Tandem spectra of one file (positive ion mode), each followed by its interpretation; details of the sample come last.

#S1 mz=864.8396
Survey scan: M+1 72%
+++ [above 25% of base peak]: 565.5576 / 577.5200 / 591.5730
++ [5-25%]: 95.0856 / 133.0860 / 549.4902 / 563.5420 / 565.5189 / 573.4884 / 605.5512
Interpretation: Tentative composition C55H110NO5+. Observed at 14.1 min. Energy setting: 35.
Peaks: 95.0856 C7H11+ | 563.5420 C37H71O3+ | 565.5189 C36H69O4+ | 565.5576 C37H73O3+ | 591.5730 C39H75O3+

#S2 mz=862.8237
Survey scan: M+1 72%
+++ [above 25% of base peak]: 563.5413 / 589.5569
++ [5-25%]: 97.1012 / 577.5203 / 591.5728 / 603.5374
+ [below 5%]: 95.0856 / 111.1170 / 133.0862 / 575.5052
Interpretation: Tentative composition C55H108NO5+. Observed at 13.6 min. Energy setting: 35.
Peaks: 97.1012 C7H13+ | 563.5413 C37H71O3+ | 577.5203 C37H69O4+ | 589.5569 C39H73O3+ | 591.5728 C39H75O3+

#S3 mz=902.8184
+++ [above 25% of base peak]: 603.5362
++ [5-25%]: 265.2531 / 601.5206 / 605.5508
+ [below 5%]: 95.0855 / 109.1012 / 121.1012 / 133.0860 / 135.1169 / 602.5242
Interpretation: [M+NH4]+ of TG 54:3, C57H104O6; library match, given at the level the spectrum supports. Belongs to triacylglycerol. Observed at 14.7 min. Energy setting: 35.
Peaks: 95.0855 C7H11+ | 109.1012 C8H13+ | 121.1012 C9H13+ | 135.1169 C10H15+ | 265.2531 C18H33O+ | 601.5206 C39H69O4+ | 603.5362 C39H71O4+ | 605.5508 C39H73O4+

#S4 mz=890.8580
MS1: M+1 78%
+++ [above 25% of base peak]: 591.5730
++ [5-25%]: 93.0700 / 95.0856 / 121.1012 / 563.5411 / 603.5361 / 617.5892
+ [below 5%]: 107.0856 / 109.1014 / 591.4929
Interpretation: Likely formula C57H108O5 ([M+NH4]+, ion C57H112NO5+). Class: Glycerolipids. Confidence 0.94. Observed at 14.1 min. Energy setting: 35.
Peaks: 93.0700 C7H9+ | 95.0856 C7H11+ | 107.0856 C8H11+ | 109.1014 C8H13+ | 121.1012 C9H13+ | 563.5411 C37H71O3+ | 591.5730 C39H75O3+ | 617.5892 C41H77O3+

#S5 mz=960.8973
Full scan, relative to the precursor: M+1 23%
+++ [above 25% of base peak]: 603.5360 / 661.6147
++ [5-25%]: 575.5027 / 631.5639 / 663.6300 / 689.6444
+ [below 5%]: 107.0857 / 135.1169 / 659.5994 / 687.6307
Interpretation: Lipid: TG 58:2 (C61H114O6, [M+NH4]+). Observed at 14.3 min. Energy setting: 35.
Peaks: 107.0857 C8H11+ | 135.1169 C10H15+ | 575.5027 C37H67O4+ | 603.5360 C39H71O4+ | 631.5639 C41H75O4+ | 659.5994 C43H79O4+ | 661.6147 C43H81O4+ | 663.6300 C43H83O4+ | 687.6307 C45H83O4+ | 689.6444 C45H85O4+

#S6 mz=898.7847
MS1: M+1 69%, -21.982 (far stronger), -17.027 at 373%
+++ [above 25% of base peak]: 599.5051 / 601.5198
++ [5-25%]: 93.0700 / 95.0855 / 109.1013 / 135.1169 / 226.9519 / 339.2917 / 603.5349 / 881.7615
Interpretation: Likely formula C57H100O6 ([M+NH4]+, ion C57H104NO6+). Confidence 0.96. Observed at 13.8 min. Energy setting: 35.
Peaks: 93.0700 C7H9+ | 95.0855 C7H11+ | 109.1013 C8H13+ | 135.1169 C10H15+ | 599.5051 C39H67O4+ | 601.5198 C39H69O4+ | 603.5349 C39H71O4+ | 881.7615 C57H101O6+

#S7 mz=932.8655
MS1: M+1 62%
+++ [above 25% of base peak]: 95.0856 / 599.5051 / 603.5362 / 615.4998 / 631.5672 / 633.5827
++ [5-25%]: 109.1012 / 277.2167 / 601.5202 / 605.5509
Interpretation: [M+NH4]+ of TG 56:2, C59H110O6 (rule-based lipid annotation). Observed at 13.9 min. Energy setting: 35.
Peaks: 95.0856 C7H11+ | 109.1012 C8H13+ | 277.2167 C18H29O2+ | 603.5362 C39H71O4+ | 605.5509 C39H73O4+ | 631.5672 C41H75O4+ | 633.5827 C41H77O4+

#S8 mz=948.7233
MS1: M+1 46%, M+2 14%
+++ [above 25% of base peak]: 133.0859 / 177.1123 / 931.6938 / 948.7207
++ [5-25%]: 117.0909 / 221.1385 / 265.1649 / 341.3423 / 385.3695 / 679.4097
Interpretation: Likely formula C48H98O16 ([M+NH4]+, ion C48H102NO16+). Confidence 0.93. Observed at 14.8 min. Energy setting: 35.
Peaks: 117.0909 C6H13O2+ | 177.1123 C8H17O4+ | 221.1385 C10H21O5+ | 265.1649 C12H25O6+ | 341.3423 C22H45O2+ | 385.3695 C24H49O3+ | 679.4097 C30H63O16+ | 931.6938 C48H99O16+ | 948.7207 C48H102NO16+ (precursor)
Structure candidates for C48H98O16 [M+NH4]+, most likely first: 18% CCCCCCCCCCCCCCCCCCOCCOCCOCCOCCOCCOCCOCCOCCOCCOCCOCCOCCOCCOCCOCCO | 82% not listed

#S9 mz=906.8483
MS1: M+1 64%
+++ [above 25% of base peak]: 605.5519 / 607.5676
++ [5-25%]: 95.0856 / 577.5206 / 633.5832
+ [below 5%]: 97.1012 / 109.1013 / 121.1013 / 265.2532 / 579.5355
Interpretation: triacylglycerol; TG 54:1; C57H108O6; [M+NH4]+. Observed at 13.8 min. Energy setting: 35.
Peaks: 95.0856 C7H11+ | 577.5206 C37H69O4+ | 605.5519 C39H73O4+ | 607.5676 C39H75O4+ | 633.5832 C41H77O4+

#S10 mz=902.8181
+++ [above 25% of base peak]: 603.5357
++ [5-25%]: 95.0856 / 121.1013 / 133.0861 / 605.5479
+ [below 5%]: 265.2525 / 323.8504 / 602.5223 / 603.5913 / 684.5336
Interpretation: Tentative composition C57H108NO6+. Observed at 14.2 min. Energy setting: 35.
Peaks: 95.0856 C7H11+ | 121.1013 C9H13+ | 265.2525 C18H33O+ | 603.5357 C39H71O4+

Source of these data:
Species: Homo sapiens
Acquired on: Obitrap ID-X Tribrid
Run details: decomposition stage: Fresh; material: tibial bone; time: 2-10 days (fresh, pre-placement); method: reversed-phase C18, positive ESI, lipidomics; clinical group: deceased body donor
Study: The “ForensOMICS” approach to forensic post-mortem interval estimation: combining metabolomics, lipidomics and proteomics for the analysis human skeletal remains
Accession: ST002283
